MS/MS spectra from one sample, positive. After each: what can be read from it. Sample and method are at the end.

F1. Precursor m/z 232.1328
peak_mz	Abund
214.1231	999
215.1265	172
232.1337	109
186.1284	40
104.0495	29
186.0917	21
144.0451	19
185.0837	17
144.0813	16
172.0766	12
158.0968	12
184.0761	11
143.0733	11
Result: Ion C14H18NO2+, likely [M+H]+ of C14H17NO2; structure open. RT 22.1 min.

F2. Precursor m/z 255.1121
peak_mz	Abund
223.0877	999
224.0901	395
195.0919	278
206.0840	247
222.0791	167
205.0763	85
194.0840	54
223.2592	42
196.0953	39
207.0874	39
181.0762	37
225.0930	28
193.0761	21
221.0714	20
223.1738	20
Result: Ion C15H15N2O2+, likely [M+H]+ of C15H14N2O2; structure open. RT 21.8 min.

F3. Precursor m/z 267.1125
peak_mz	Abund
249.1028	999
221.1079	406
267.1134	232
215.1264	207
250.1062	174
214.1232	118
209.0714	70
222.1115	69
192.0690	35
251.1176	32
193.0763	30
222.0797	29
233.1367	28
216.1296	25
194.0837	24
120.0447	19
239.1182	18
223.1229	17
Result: Ion C16H15N2O2+, likely [M+H]+ of C16H14N2O2; structure open. RT 22.2 min.

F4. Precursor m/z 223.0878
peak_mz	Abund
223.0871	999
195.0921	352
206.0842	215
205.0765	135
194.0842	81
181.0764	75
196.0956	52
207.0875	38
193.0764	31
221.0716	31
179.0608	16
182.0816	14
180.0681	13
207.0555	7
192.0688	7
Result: Ion C14H11N2O+, likely [M+H]+ of C14H10N2O; structure open. RT 21.8 min.

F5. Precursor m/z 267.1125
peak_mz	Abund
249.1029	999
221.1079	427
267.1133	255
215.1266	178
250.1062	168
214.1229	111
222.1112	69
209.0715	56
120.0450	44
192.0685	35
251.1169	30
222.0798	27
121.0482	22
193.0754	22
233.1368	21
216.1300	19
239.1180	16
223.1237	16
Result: Ion C16H15N2O2+, likely [M+H]+ of C16H14N2O2; structure open. RT 22.1 min.

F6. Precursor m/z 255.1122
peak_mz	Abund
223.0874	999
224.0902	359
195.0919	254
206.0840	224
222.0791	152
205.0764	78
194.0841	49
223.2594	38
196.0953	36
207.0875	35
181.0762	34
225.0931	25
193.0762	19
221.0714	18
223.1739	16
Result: Ion C15H15N2O2+, likely [M+H]+ of C15H14N2O2; structure open. RT 21.8 min.

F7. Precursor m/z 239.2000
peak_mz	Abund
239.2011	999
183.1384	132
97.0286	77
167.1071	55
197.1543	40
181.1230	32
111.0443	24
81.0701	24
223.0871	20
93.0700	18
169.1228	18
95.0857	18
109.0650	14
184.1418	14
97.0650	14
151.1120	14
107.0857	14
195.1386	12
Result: Ion C15H27O2+, likely [M+H]+ of C15H26O2; structure open. RT 21.9 min.

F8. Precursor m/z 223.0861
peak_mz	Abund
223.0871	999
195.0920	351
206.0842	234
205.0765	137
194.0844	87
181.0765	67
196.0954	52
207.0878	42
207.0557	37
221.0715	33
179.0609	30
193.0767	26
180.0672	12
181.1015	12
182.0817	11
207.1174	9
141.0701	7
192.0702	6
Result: The ion is C14H11N2O+. RT 21.7 min.

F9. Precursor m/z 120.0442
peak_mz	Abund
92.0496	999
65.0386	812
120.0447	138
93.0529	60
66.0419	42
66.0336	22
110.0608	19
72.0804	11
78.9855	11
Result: The ion is C7H6NO+. RT 22.1 min.

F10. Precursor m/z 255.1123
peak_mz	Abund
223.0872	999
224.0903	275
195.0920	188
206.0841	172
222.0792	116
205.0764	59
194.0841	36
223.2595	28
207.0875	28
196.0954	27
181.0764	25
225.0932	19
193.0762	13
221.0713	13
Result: Ion C15H15N2O2+, likely [M+H]+ of C15H14N2O2; structure open. RT 21.8 min.

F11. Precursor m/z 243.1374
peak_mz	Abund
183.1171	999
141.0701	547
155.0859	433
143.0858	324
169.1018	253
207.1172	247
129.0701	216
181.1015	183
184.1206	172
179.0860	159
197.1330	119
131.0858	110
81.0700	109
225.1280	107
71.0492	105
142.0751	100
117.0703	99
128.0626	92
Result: The ion is C16H19O2+. RT 22.2 min.
Candidates, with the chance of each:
6-[2-[(E)-3-hydroxybut-1-enyl]phenyl]hex-5-enoic acid, CC(O)C=Cc1ccccc1C=CCCCC(=O)O as [M+H-H2O]+: 0.21
O=C1CCC2(O1)C1CCC2Cc2ccccc2C1 as [M+H]+: 0.04
O=C(O)CCC1(O)C2CCC1Cc1ccccc1C2 as [M+H-H2O]+: 0.03
something else: 0.72

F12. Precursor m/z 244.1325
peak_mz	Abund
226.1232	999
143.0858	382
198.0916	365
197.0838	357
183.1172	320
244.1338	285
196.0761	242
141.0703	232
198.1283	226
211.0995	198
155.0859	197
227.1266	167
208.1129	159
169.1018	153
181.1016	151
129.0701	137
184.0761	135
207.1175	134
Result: Ion C15H18NO2+, likely [M+H]+ of C15H17NO2; structure open. RT 21.7 min.

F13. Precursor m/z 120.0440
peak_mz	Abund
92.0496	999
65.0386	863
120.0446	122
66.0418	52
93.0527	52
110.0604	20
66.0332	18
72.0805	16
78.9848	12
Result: The ion is C7H6NO+. RT 22.1 min.

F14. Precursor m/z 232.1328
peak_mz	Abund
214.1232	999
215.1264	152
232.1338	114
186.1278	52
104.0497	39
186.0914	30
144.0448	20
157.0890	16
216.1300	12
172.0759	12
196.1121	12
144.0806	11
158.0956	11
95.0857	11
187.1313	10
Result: Ion C14H18NO2+, likely [M+H]+ of C14H17NO2; structure open. RT 22.1 min.

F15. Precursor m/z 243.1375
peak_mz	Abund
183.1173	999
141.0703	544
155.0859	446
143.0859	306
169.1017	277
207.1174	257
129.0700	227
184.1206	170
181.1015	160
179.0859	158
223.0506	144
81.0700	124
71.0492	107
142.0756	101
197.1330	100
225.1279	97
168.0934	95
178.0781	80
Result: The ion is C16H19O2+. RT 22.3 min.
Candidates, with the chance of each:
6-[2-[(E)-3-hydroxybut-1-enyl]phenyl]hex-5-enoic acid, CC(O)C=Cc1ccccc1C=CCCCC(=O)O as [M+H-H2O]+: 0.21
O=C1CCC2(O1)C1CCC2Cc2ccccc2C1 as [M+H]+: 0.04
O=C(O)CCC1(O)C2CCC1Cc1ccccc1C2 as [M+H-H2O]+: 0.03
something else: 0.72

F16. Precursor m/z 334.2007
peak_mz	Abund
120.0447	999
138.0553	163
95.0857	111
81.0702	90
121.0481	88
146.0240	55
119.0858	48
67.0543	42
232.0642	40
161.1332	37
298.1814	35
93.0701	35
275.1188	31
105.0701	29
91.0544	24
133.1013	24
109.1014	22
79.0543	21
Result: Ion C19H28NO4+, likely [M+H]+ of C19H27NO4; structure open. RT 22.3 min.

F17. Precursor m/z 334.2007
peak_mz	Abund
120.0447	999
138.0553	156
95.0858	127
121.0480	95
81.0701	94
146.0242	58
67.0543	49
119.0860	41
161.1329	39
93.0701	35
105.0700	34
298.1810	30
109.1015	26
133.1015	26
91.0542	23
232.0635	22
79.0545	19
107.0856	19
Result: Ion C19H28NO4+, likely [M+H]+ of C19H27NO4; structure open. RT 22.3 min.

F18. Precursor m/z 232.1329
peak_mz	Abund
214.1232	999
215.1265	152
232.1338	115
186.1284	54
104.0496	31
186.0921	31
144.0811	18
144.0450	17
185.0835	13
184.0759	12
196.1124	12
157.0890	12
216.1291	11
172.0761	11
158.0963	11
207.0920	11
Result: Ion C14H18NO2+, likely [M+H]+ of C14H17NO2; structure open. RT 22.1 min.

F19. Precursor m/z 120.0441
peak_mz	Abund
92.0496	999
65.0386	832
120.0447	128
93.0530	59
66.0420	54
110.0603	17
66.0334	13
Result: The ion is C7H6NO+. RT 22.1 min.

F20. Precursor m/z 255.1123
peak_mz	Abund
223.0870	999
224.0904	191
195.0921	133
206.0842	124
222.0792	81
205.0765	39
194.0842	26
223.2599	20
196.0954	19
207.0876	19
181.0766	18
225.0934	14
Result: Ion C15H15N2O2+, likely [M+H]+ of C15H14N2O2; structure open. RT 21.7 min.

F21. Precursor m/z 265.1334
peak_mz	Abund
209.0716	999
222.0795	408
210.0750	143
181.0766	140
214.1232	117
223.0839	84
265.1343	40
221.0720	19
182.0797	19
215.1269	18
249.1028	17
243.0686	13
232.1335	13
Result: Ion C17H17N2O+, likely [M+H]+ of C17H16N2O; structure open. Likely class: Diazanaphthalenes. RT 22.4 min.
Candidates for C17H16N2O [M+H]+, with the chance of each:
4-(3-methylbut-2-enyl)phenazin-1-ol, CC(C)=CCc1ccc(O)c2nc3ccccc3nc12: 0.20
CC1(C)CCc2c(c3ccccc3c3nccnc23)O1: 0.03
something else: 0.77

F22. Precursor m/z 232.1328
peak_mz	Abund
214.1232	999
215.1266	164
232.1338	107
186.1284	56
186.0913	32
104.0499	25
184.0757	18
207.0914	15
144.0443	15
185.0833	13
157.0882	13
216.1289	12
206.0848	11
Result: Ion C14H18NO2+, likely [M+H]+ of C14H17NO2; structure open. RT 22.0 min.

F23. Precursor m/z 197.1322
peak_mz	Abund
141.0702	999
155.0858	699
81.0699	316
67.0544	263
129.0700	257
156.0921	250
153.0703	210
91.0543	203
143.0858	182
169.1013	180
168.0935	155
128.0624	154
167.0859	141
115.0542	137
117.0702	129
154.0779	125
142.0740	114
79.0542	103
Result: The ion is C15H17+. RT 22.0 min.

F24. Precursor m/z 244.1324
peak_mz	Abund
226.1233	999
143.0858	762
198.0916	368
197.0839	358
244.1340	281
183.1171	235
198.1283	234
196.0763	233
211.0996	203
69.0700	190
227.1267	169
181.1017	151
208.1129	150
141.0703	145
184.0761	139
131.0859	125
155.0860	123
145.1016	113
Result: Ion C15H18NO2+, likely [M+H]+ of C15H17NO2; structure open. RT 21.8 min.

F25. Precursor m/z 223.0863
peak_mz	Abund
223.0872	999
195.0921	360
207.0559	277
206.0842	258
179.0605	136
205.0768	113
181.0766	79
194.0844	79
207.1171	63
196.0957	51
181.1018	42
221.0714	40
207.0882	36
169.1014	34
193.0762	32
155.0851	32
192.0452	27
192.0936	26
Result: The ion is C14H11N2O+. RT 21.7 min.

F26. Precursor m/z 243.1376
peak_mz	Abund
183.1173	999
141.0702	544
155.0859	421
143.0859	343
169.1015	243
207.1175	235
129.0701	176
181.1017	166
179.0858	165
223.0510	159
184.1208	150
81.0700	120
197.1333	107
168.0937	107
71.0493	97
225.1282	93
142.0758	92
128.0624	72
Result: The ion is C16H19O2+. RT 22.3 min.
Candidates, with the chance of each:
6-[2-[(E)-3-hydroxybut-1-enyl]phenyl]hex-5-enoic acid, CC(O)C=Cc1ccccc1C=CCCCC(=O)O as [M+H-H2O]+: 0.21
O=C1CCC2(O1)C1CCC2Cc2ccccc2C1 as [M+H]+: 0.04
O=C(O)CCC1(O)C2CCC1Cc1ccccc1C2 as [M+H-H2O]+: 0.03
something else: 0.72

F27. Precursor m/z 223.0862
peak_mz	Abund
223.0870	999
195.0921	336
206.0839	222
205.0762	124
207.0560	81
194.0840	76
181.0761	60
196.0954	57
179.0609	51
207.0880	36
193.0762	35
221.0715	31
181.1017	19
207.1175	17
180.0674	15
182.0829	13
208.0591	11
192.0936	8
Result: The ion is C14H11N2O+. RT 21.7 min.

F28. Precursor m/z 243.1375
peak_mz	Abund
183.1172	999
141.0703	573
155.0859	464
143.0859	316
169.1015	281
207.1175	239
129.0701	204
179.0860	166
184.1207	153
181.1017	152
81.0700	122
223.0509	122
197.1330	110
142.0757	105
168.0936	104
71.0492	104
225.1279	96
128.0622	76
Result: The ion is C16H19O2+. RT 22.3 min.
Candidates, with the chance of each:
6-[2-[(E)-3-hydroxybut-1-enyl]phenyl]hex-5-enoic acid, CC(O)C=Cc1ccccc1C=CCCCC(=O)O as [M+H-H2O]+: 0.21
O=C1CCC2(O1)C1CCC2Cc2ccccc2C1 as [M+H]+: 0.04
O=C(O)CCC1(O)C2CCC1Cc1ccccc1C2 as [M+H-H2O]+: 0.03
something else: 0.72

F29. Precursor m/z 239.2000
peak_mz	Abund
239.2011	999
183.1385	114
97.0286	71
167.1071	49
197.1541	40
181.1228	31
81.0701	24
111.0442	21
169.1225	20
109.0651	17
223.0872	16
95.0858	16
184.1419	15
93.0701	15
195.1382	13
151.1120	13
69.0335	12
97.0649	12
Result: Ion C15H27O2+, likely [M+H]+ of C15H26O2; structure open. RT 21.9 min.

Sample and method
Source: Pseudomonas aurantiaca
MS platform: maXis
Preparation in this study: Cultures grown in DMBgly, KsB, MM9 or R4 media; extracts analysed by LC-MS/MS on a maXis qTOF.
Strain: PB-St2
Title: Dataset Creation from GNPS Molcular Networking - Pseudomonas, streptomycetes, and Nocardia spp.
Tags: paired omics, Pseudomonas, Nocardia, Streptomycetes
